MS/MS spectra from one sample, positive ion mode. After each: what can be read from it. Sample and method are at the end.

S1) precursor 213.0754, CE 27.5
55.0551 : 22 [C4H7+]
65.0392 : 2
69.9888 : 12
83.0498 : 100 [C5H7O+]
91.0543 : 3
111.0444 : 69 [C6H7O2+]
143.0855 : 3
153.0546 : 6 [C8H9O3+]
157.0658 : 2
185.0970 : 2
195.0648 : 9 [C10H11O4+]
195.1171 : 4
-> Composition C10H13O5+; not identified further. Estimated probability 0.98.
Candidates for C10H12O5 [M+H]+, with the chance of each: 11% 2,5-bis(hydroxymethyl)furan diacetate, CC(=O)OCc1ccc(COC(C)=O)o1; 5% [4-(acetyloxymethyl)furan-3-yl]methyl acetate, CC(=O)OCc1cocc1COC(C)=O; 84% other

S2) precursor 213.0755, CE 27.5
55.0551 : 21 [C4H7+]
83.0497 : 100 [C5H7O+]
111.0443 : 62 [C6H7O2+]
129.0695 : 7
141.0696 : 5
143.0858 : 9
157.1009 : 9
165.0697 : 8
167.0855 : 8
171.0804 : 5
180.0932 : 6
185.0962 : 9
185.1325 : 5
195.1173 : 8
-> Composition C10H13O5+; not identified further. Estimated probability 0.98.
Candidates for C10H12O5 [M+H]+, with the chance of each: 11% 2,5-bis(hydroxymethyl)furan diacetate, CC(=O)OCc1ccc(COC(C)=O)o1; 5% [4-(acetyloxymethyl)furan-3-yl]methyl acetate, CC(=O)OCc1cocc1COC(C)=O; 84% other

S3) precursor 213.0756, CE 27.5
55.0551 : 22 [C4H7+]
83.0498 : 100 [C5H7O+]
105.0700 : 10 [C8H9+]
111.0444 : 60 [C6H7O2+]
119.0859 : 10
129.0702 : 4
142.0778 : 5
143.0857 : 9
153.0544 : 4 [C8H9O3+]
157.1015 : 11
165.0699 : 5
171.1164 : 8
185.1329 : 5
195.1169 : 5
-> Composition C10H13O5+; not identified further. Estimated probability 0.98.
Candidates for C10H12O5 [M+H]+, with the chance of each: 11% 2,5-bis(hydroxymethyl)furan diacetate, CC(=O)OCc1ccc(COC(C)=O)o1; 5% [4-(acetyloxymethyl)furan-3-yl]methyl acetate, CC(=O)OCc1cocc1COC(C)=O; 84% other

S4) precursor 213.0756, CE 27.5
55.0551 : 23 [C4H7+]
83.0497 : 100 [C5H7O+]
88.0762 : 9
111.0444 : 73 [C6H7O2+]
142.0775 : 9
143.0853 : 13
157.1014 : 13
165.0697 : 10
167.0853 : 8
171.0804 : 8
180.0930 : 8
185.0961 : 8
185.1324 : 10
195.1170 : 12
-> Composition C10H13O5+; not identified further. Estimated probability 0.98.
Candidates for C10H12O5 [M+H]+, with the chance of each: 11% 2,5-bis(hydroxymethyl)furan diacetate, CC(=O)OCc1ccc(COC(C)=O)o1; 5% [4-(acetyloxymethyl)furan-3-yl]methyl acetate, CC(=O)OCc1cocc1COC(C)=O; 84% other

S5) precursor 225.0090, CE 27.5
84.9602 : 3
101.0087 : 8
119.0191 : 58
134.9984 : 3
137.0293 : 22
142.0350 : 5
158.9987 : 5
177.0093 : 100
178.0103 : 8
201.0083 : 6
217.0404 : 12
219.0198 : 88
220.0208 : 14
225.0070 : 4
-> Unknown.

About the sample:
Species named by the depositors: Morella rubra
MS platform: Q Exactive
Title: Reference metabolome of Morella rubra, several tissues, redundant spectra removed
